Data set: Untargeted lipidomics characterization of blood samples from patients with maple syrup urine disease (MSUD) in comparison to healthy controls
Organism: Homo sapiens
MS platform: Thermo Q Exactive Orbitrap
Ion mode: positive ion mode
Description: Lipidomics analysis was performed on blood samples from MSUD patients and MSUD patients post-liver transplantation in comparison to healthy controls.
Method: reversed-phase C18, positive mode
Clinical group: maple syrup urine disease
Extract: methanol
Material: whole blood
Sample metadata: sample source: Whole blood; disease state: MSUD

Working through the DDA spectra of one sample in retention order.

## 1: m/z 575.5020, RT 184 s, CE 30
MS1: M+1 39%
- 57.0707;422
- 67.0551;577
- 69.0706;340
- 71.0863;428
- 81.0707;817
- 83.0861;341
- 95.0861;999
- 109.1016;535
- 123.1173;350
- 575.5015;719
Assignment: Precursor ion composition C37H67O4+; no structure assigned.
Assigned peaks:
- 57.0707 C4H9+
- 67.0551 C5H7+
- 69.0706 C5H9+
- 71.0863 C5H11+
- 81.0707 C6H9+
- 83.0861 C6H11+
- 95.0861 C7H11+
- 109.1016 C8H13+
- 123.1173 C9H15+
- 575.5015 precursor

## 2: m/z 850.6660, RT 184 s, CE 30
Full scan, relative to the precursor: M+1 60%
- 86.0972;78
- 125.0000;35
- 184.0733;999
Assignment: Level 3: PC O-42:5 | C50H92NO7P | [M+H]+.
Assigned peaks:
- 86.0972 C5H12N+
- 184.0733 C5H15NO4P+

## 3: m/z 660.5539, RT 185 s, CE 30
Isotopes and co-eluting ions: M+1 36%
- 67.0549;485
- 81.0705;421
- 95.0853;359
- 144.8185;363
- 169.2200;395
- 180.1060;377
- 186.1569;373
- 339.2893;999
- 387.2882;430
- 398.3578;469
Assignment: Composition C39H75NNaO5+; not identified further. Another ion of the same compound would help confirm this. Confidence 0.94.
Assigned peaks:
- 67.0549 C5H7+
- 81.0705 C6H9+
- 95.0853 C7H11+
- 339.2893 C19H40NaO3+
- 387.2882 C23H40NaO3+

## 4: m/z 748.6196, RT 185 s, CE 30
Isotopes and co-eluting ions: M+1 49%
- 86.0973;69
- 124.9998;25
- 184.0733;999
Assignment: Lipid: PC O-34:0 (C42H86NO7P, [M+H]+).
Assigned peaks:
- 86.0973 C5H12N+
- 184.0733 C5H15NO4P+

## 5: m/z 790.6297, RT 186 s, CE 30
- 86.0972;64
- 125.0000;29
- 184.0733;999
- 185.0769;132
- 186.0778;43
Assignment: Composition C44H89NO8P+; not identified further. Confidence 1.00.
Assigned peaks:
- 86.0972 C5H12N+
- 184.0733 C5H15NO4P+

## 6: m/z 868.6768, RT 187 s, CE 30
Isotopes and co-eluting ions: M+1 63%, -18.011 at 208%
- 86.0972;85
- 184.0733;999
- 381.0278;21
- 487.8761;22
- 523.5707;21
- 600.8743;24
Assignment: Lipid: PC 42:3 (C50H94NO8P, [M+H]+).
Assigned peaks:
- 86.0972 C5H12N+
- 184.0733 C5H15NO4P+

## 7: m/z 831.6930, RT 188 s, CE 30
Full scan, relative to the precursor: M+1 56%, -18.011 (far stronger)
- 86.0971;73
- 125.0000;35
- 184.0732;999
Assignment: Composition C47H96N2O7P+; not identified further. Another ion of the same compound would help confirm this. Confidence 0.98.
Assigned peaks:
- 86.0971 C5H12N+
- 184.0732 C5H15NO4P+

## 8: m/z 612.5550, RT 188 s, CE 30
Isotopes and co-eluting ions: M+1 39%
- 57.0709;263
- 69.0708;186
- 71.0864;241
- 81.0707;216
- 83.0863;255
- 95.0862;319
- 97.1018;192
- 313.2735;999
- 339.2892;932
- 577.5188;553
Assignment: DG 16:0_18:1, C37H70O5, [M+NH4]+; diacylglycerol by its class-specific fragments.
Assigned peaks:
- 57.0709 C4H9+
- 69.0708 C5H9+
- 71.0864 C5H11+
- 81.0707 C6H9+
- 83.0863 C6H11+
- 95.0862 C7H11+
- 97.1018 C7H13+

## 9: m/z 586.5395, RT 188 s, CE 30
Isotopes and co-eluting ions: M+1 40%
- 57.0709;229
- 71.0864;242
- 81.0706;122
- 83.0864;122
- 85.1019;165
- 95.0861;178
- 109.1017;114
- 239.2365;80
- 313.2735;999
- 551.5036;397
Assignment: Fragments are those of a diacylglycerol. Mass fits DG 16:0_16:0, C35H68O5, as [M+NH4]+.
Assigned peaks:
- 57.0709 C4H9+
- 71.0864 C5H11+
- 81.0706 C6H9+
- 83.0864 C6H11+
- 85.1019 C6H13+
- 95.0861 C7H11+
- 109.1017 C8H13+

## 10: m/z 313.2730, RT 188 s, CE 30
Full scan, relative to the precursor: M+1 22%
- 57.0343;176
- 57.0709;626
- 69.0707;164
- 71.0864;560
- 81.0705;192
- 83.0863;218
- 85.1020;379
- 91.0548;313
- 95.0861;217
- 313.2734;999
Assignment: Composition C19H37O3+; not identified further. Likely class: Glycerolipids. Possibly formed in the source. Confidence 1.00. May be an in-source fragment of 8.
Assigned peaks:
- 57.0343 C3H5O+
- 57.0709 C4H9+
- 69.0707 C5H9+
- 71.0864 C5H11+
- 81.0705 C6H9+
- 83.0863 C6H11+
- 85.1020 C6H13+
- 91.0548 C7H7+
- 95.0861 C7H11+
- 313.2734 precursor

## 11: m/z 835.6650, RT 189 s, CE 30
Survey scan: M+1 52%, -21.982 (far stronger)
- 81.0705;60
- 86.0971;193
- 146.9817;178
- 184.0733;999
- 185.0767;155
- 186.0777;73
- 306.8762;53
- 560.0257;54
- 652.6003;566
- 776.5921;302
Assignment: Composition C47H93N2NaO6P+; not identified further. Likely class: Sphingolipids. Confidence 0.92.
Assigned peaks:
- 81.0705 C6H9+
- 86.0971 C5H12N+

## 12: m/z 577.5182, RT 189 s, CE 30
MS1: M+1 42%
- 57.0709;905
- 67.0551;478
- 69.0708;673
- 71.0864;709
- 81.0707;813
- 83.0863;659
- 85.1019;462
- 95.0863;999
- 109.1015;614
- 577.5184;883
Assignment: Composition C37H69O4+; not identified further. Likely class: Glycerolipids. Confidence 1.00. Co-elutes with 8, which gives this ion as a fragment: possibly formed in the source.
Assigned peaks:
- 57.0709 C4H9+
- 67.0551 C5H7+
- 69.0708 C5H9+
- 71.0864 C5H11+
- 81.0707 C6H9+
- 83.0863 C6H11+
- 85.1019 C6H13+
- 95.0863 C7H11+
- 109.1015 C8H13+
- 577.5184 precursor

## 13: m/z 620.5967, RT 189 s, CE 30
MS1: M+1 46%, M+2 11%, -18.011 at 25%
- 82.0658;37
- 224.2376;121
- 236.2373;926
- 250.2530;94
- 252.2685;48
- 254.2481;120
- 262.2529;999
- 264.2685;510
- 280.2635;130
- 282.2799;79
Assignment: ceramide; Cer 40:2;O2; C40H77NO3; [M+H]+.
Assigned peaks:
- 224.2376 C15H30N+
- 254.2481 C16H32NO+
- 282.2799 C18H36NO+

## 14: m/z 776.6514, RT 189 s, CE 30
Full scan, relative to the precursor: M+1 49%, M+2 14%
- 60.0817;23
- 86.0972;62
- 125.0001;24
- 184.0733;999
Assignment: ether phosphatidylcholine; PC O-36:0; C44H90NO7P; [M+H]+.
Assigned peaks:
- 86.0972 C5H12N+
- 184.0733 C5H15NO4P+

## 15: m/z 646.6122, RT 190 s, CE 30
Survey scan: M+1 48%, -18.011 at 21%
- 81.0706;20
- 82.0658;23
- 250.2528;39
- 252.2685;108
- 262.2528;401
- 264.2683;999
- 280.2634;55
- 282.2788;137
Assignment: Level 3: Cer 42:3;O2 | C42H79NO3 | [M+H]+.

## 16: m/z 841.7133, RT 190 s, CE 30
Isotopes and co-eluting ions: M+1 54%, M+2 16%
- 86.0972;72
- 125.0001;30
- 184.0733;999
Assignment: Lipid SM 44:2;O2 (C49H97N2O6P, [M+H]+); chains and positions are not fixed. Confidence 0.97.
Assigned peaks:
- 86.0972 C5H12N+
- 184.0733 C5H15NO4P+

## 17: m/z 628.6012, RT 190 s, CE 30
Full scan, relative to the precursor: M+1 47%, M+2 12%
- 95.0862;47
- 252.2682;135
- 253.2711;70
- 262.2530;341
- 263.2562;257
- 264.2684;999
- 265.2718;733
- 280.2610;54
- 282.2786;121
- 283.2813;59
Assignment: Level 3: Cer 42:3;O2 | C42H79NO3 | [M+H-H2O]+.
Assigned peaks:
- 95.0862 C7H11+

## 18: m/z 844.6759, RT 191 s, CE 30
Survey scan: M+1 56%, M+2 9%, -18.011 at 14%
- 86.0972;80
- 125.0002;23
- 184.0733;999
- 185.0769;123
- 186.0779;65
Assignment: [M+H]+ of PC 40:1, C48H94NO8P (rule-based lipid annotation).
Assigned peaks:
- 86.0972 C5H12N+
- 184.0733 C5H15NO4P+

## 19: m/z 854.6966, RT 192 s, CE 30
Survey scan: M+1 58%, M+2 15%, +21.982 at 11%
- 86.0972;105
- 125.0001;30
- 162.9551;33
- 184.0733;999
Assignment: [M+H]+ of PC O-42:3, C50H96NO7P (rule-based lipid annotation).
Assigned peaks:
- 86.0972 C5H12N+
- 184.0733 C5H15NO4P+

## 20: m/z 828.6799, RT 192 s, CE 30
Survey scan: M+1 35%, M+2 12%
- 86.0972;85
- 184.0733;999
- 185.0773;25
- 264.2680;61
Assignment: Level 3: PC O-40:2 | C48H94NO7P | [M+H]+.
Assigned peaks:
- 86.0972 C5H12N+
- 184.0733 C5H15NO4P+

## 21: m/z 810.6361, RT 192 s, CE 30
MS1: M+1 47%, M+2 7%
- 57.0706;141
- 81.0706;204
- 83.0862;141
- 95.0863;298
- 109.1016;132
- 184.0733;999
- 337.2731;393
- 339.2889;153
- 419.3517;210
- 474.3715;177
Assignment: Composition C47H89NO7P+; not identified further. Confidence 0.94.
Assigned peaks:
- 57.0706 C4H9+
- 81.0706 C6H9+
- 83.0862 C6H11+
- 95.0863 C7H11+
- 109.1016 C8H13+
- 184.0733 C5H15NO4P+
- 474.3715 C26H53NO4P+

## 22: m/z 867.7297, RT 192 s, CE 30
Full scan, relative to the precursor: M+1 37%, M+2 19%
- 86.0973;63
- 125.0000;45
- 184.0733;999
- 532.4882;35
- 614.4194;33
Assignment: sphingomyelin; SM 46:3;O2; C51H99N2O6P; [M+H]+.
Assigned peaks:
- 86.0973 C5H12N+
- 125.0000 C2H6O4P+
- 184.0733 C5H15NO4P+

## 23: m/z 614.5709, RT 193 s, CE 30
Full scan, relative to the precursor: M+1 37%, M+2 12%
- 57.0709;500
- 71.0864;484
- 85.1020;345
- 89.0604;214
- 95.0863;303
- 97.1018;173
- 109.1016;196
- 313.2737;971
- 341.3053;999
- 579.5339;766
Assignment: DG 16:0_18:0, C37H72O5, [M+NH4]+; diacylglycerol by its class-specific fragments.
Assigned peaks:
- 57.0709 C4H9+
- 71.0864 C5H11+
- 85.1020 C6H13+
- 95.0863 C7H11+
- 97.1018 C7H13+
- 109.1016 C8H13+
- 341.3053 C21H41O3+

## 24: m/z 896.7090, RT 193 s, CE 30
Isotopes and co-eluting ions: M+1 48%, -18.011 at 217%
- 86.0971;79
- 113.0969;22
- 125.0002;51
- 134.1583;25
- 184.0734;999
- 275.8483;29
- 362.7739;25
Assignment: Level 3: PC 44:3 | C52H98NO8P | [M+H]+.
Assigned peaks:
- 86.0971 C5H12N+
- 125.0002 C2H6O4P+
- 184.0734 C5H15NO4P+

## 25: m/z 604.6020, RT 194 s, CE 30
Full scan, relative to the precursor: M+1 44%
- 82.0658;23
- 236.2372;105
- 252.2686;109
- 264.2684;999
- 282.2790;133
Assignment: ceramide; Cer 18:1;O2/22:0; C40H79NO3; [M+H-H2O]+.

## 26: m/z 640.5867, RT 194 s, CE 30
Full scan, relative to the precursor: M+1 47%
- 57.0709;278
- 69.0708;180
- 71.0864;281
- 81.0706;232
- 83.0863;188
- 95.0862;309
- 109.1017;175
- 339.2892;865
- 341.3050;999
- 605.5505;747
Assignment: DG 18:0_18:1, C39H74O5, [M+NH4]+; diacylglycerol by its class-specific fragments.
Assigned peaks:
- 57.0709 C4H9+
- 69.0708 C5H9+
- 71.0864 C5H11+
- 81.0706 C6H9+
- 83.0863 C6H11+
- 95.0862 C7H11+
- 109.1017 C8H13+

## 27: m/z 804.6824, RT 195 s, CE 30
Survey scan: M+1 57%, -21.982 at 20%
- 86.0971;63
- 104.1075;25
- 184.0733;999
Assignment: [M+H]+ of PC O-38:0, C46H94NO7P (rule-based lipid annotation).
Assigned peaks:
- 86.0971 C5H12N+
- 184.0733 C5H15NO4P+

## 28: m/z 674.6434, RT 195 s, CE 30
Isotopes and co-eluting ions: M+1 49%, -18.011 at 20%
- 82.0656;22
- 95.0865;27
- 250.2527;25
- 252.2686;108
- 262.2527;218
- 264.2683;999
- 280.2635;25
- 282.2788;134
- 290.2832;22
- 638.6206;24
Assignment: Lipid: Cer 18:1;O2/26:2 (C44H83NO3, [M+H]+).

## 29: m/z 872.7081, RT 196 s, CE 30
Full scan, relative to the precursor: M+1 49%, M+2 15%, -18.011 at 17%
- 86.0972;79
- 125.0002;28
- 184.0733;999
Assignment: Ion C50H99NO8P+, likely [M+H]+ of C50H98NO8P; structure open. Confidence 1.00.
Assigned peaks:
- 86.0972 C5H12N+
- 184.0733 C5H15NO4P+

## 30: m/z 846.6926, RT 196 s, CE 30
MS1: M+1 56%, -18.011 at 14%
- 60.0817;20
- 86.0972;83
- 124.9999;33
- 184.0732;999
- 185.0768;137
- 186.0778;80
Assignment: Lipid: PC 40:0 (C48H96NO8P, [M+H]+).
Assigned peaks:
- 86.0972 C5H12N+
- 184.0732 C5H15NO4P+

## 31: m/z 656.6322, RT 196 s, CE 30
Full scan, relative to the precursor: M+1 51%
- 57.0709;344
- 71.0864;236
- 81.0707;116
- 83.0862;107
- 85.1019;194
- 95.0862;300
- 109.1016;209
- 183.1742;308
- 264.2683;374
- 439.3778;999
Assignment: Lipid: Cer 18:1;O2/26:2 (C44H83NO3, [M+H-H2O]+).
Assigned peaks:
- 57.0709 C4H9+
- 71.0864 C5H11+
- 81.0707 C6H9+
- 83.0862 C6H11+
- 85.1019 C6H13+
- 95.0862 C7H11+
- 109.1016 C8H13+

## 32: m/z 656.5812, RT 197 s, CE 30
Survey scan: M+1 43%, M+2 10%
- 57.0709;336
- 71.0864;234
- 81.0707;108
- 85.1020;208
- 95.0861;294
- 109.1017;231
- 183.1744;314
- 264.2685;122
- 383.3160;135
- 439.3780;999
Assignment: Lipid: TG 36:0 (C39H74O6, [M+NH4]+).
Assigned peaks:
- 57.0709 C4H9+
- 71.0864 C5H11+
- 81.0707 C6H9+
- 85.1020 C6H13+
- 95.0861 C7H11+
- 109.1017 C8H13+
- 183.1744 C12H23O+
- 383.3160 C23H43O4+

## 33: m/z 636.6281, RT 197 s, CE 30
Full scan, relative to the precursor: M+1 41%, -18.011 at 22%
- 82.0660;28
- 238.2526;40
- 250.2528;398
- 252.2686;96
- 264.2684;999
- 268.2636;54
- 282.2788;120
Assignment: Cer 41:1;O2, C41H81NO3, [M+H]+; ceramide by its class-specific fragments.
Assigned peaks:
- 268.2636 C17H34NO+

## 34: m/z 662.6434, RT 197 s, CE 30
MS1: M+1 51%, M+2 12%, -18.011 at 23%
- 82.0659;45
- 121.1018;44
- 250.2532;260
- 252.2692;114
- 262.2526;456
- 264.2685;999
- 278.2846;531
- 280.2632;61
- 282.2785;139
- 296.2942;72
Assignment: [M+H]+ of Cer 43:2;O2, C43H83NO3 (rule-based lipid annotation).
Assigned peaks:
- 82.0659 C5H8N+
- 121.1018 C9H13+
- 250.2532 C17H32N+
- 252.2692 C17H34N+
- 278.2846 C19H36N+

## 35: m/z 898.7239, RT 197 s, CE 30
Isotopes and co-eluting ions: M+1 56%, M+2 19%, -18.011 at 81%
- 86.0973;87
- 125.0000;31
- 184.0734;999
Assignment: Lipid: PC 44:2 (C52H100NO8P, [M+H]+).
Assigned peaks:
- 86.0973 C5H12N+
- 184.0734 C5H15NO4P+

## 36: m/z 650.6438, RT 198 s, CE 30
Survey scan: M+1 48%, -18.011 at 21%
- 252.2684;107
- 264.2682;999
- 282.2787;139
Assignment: Level 3: Cer 18:1;O2/24:0 | C42H83NO3 | [M+H]+.

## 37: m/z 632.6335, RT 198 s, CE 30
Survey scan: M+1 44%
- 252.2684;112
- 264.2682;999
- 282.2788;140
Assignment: Fragments are those of a ceramide. Mass fits Cer 18:1;O2/24:0, C42H83NO3, as [M+H-H2O]+.

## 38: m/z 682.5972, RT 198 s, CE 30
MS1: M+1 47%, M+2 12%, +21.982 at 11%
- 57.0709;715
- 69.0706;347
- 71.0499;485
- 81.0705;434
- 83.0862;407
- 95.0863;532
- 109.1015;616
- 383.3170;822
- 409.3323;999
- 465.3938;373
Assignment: Composition C41H80NO6+; not identified further. Confidence 1.00.
Assigned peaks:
- 57.0709 C4H9+
- 69.0706 C5H9+
- 71.0499 C4H7O+
- 81.0705 C6H9+
- 83.0862 C6H11+
- 95.0863 C7H11+
- 109.1015 C8H13+
- 383.3170 C23H43O4+
- 409.3323 C25H45O4+
